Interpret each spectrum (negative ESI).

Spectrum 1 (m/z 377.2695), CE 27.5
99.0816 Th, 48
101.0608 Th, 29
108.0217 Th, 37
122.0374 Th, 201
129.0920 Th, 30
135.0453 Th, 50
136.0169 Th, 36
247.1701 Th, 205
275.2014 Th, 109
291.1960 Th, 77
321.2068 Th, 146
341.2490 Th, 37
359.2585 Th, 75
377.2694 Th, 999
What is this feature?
Composition C23H37O4-; not identified further.
Assigned peaks: m/z 99.0816 C6H11O- | m/z 101.0608 C5H9O2- | m/z 108.0217 C6H4O2-• | m/z 122.0374 C7H6O2-• | m/z 129.0920 C7H13O2- | m/z 135.0453 C8H7O2- | m/z 136.0169 C7H4O3-• | m/z 247.1701 C16H23O2- | m/z 275.2014 C18H27O2- | m/z 321.2068 C19H29O4- (loss of C4H8) | m/z 341.2490 C23H33O2- (loss of 2 H2O) | m/z 377.2694 C23H37O4- (precursor)

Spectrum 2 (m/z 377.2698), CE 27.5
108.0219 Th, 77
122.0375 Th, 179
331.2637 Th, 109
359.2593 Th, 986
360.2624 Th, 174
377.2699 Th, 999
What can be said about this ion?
Composition C23H37O4-; not identified further.
Assigned peaks: m/z 122.0375 C7H6O2-• | m/z 331.2637 C22H35O2- (loss of CH2O2) | m/z 359.2593 C23H35O3- (loss of H2O) | m/z 377.2699 C23H37O4- (precursor)

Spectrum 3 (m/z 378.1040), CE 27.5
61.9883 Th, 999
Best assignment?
Formula only (level 4): ion C14H20NO11-; adduct uncertain.

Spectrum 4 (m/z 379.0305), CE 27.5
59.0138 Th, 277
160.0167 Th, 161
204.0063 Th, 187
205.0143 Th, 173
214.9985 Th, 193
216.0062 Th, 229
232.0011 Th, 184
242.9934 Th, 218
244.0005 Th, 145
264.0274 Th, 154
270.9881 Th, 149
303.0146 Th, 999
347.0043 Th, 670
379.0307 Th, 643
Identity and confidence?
Composition C16H11O11-; not identified further.
Assigned peaks: m/z 59.0138 C2H3O2- | m/z 264.0274 C12H8O7-• | m/z 379.0307 C16H11O11- (precursor)

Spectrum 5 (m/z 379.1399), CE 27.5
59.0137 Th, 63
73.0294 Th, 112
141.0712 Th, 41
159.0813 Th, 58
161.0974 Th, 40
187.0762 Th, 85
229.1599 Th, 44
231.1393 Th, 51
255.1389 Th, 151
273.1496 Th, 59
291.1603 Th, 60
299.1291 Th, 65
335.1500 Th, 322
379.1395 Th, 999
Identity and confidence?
Ion C19H23O8-, likely [M-H]- of C19H24O8; structure open.
Structure candidates for C19H24O8 [M-H]-, most likely first: 0.16 Gibberellin A86, C=C1C(O)C23CC1(O)C(O)CC2C12CCC(O)C(C)(C(=O)O1)C2C3C(=O)O | 0.08 CC1(C(=O)O)C(O)CCC2(C(=O)O)C3CCC4CC3(CC4=O)C(C(=O)O)C12 | 0.03 Gibberellin A75, C=C1C(O)C23CC1(O)CCC2C12CC(O)C(O)C(C)(C(=O)O1)C2C3C(=O)O | 0.73 not listed
Assigned peaks: m/z 59.0137 C2H3O2- | m/z 73.0294 C3H5O2- | m/z 141.0712 C11H9- | m/z 159.0813 C11H11O- | m/z 161.0974 C11H13O- | m/z 187.0762 C12H11O2- | m/z 229.1599 C16H21O- | m/z 231.1393 C15H19O2- | m/z 255.1389 C17H19O2- | m/z 273.1496 C17H21O3- | m/z 291.1603 C17H23O4- (loss of C2O4) | m/z 299.1291 C18H19O4- (loss of CH4O4) | m/z 335.1500 C18H23O6- (loss of CO2) | m/z 379.1395 C19H23O8- (precursor)

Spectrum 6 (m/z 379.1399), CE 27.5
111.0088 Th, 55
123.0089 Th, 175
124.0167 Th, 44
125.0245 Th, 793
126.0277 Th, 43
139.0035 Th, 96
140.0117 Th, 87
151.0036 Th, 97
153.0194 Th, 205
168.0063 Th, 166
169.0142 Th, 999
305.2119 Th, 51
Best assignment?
Ion C19H23O8-, likely [M-H]- of C19H24O8; structure open.
Assigned peaks: m/z 111.0088 C5H3O3- | m/z 125.0245 C6H5O3- | m/z 153.0194 C7H5O4- | m/z 168.0063 C7H4O5-• | m/z 169.0142 C7H5O5-

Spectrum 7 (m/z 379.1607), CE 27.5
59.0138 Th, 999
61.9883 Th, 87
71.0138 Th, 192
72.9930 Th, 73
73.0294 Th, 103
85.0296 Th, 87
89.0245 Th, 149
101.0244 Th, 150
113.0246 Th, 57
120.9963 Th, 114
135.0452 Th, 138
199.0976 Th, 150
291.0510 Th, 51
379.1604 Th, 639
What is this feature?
Composition C16H27O10-; not identified further.
Assigned peaks: m/z 59.0138 C2H3O2- | m/z 71.0138 C3H3O2- | m/z 72.9930 C2HO3- | m/z 73.0294 C3H5O2- | m/z 85.0296 C4H5O2- | m/z 89.0245 C3H5O3- | m/z 101.0244 C4H5O3- | m/z 113.0246 C5H5O3- | m/z 135.0452 C8H7O2- | m/z 199.0976 C10H15O4- | m/z 379.1604 C16H27O10- (precursor)

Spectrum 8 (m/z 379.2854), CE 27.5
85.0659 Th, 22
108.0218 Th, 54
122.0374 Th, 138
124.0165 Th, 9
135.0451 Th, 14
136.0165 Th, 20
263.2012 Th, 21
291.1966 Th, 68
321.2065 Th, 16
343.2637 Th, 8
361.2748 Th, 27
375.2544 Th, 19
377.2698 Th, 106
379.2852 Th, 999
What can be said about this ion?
Ion C23H39O4-, likely [M-H]- of C23H40O4; structure open.
Assigned peaks: m/z 85.0659 C5H9O- | m/z 108.0218 C6H4O2-• | m/z 122.0374 C7H6O2-• | m/z 135.0451 C8H7O2- | m/z 136.0165 C7H4O3-• | m/z 263.2012 C17H27O2- | m/z 291.1966 C18H27O3- (loss of C5H12O) | m/z 343.2637 C23H35O2- (loss of 2 H2O) | m/z 361.2748 C23H37O3- (loss of H2O) | m/z 379.2852 C23H39O4- (precursor)

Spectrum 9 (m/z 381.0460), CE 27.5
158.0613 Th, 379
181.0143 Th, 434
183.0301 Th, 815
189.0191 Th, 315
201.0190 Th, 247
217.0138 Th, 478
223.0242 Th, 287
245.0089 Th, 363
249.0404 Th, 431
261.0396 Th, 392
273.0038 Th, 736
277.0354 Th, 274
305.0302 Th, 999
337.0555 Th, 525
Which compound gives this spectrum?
Ion C16H13O11-, likely [M-H]- of C16H14O11; structure open.
Assigned peaks: m/z 181.0143 C8H5O5- | m/z 183.0301 C8H7O5- | m/z 223.0242 C10H7O6- | m/z 249.0404 C12H9O6- | m/z 277.0354 C13H9O7- | m/z 305.0302 C14H9O8- (loss of C2H4O3)

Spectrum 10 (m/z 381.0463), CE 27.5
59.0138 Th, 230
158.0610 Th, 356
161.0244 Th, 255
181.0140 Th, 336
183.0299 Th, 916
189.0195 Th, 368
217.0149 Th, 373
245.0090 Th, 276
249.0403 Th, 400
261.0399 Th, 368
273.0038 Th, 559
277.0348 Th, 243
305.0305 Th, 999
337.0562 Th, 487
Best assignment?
Ion C16H13O11-, likely [M-H]- of C16H14O11; structure open.
Assigned peaks: m/z 59.0138 C2H3O2- | m/z 161.0244 C9H5O3- | m/z 181.0140 C8H5O5- | m/z 183.0299 C8H7O5- | m/z 249.0403 C12H9O6- | m/z 261.0399 C13H9O6- | m/z 305.0305 C14H9O8- (loss of C2H4O3) | m/z 337.0562 C15H13O9- (loss of CO2)

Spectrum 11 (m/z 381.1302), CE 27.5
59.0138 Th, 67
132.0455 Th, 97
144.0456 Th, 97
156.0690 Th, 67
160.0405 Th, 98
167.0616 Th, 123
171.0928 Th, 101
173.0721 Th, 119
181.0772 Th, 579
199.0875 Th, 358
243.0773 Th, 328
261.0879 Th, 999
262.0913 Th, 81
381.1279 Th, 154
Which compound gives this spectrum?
Ion C17H21N2O8-, likely [M-H]- of C17H22N2O8; structure open.
Structure candidates for C17H22N2O8 [M-H]-, most likely first: 0.16 NC(Cc1c(C2(O)OC(CO)C(O)C(O)C2O)[nH]c2ccccc12)C(=O)O | 0.84 not listed
Assigned peaks: m/z 59.0138 C2H3O2- | m/z 132.0455 C8H6NO- | m/z 144.0456 C9H6NO- | m/z 160.0405 C9H6NO2- | m/z 167.0616 C11H7N2- | m/z 171.0928 C11H11N2- | m/z 173.0721 C10H9N2O- | m/z 181.0772 C12H9N2- | m/z 199.0875 C12H11N2O- | m/z 243.0773 C13H11N2O3- | m/z 261.0879 C13H13N2O4- | m/z 381.1279 C17H21N2O8- (precursor)

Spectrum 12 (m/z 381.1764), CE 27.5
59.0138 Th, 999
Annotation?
Composition C16H29O10-; not identified further.
Assigned peaks: m/z 59.0138 C2H3O2-

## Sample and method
Species named by the depositors: Toxicodendron succedaneum
MS platform: Q Exactive
Study: Reference metabolome of Toxicodendron succedaneum, several tissues, redundant spectra removed
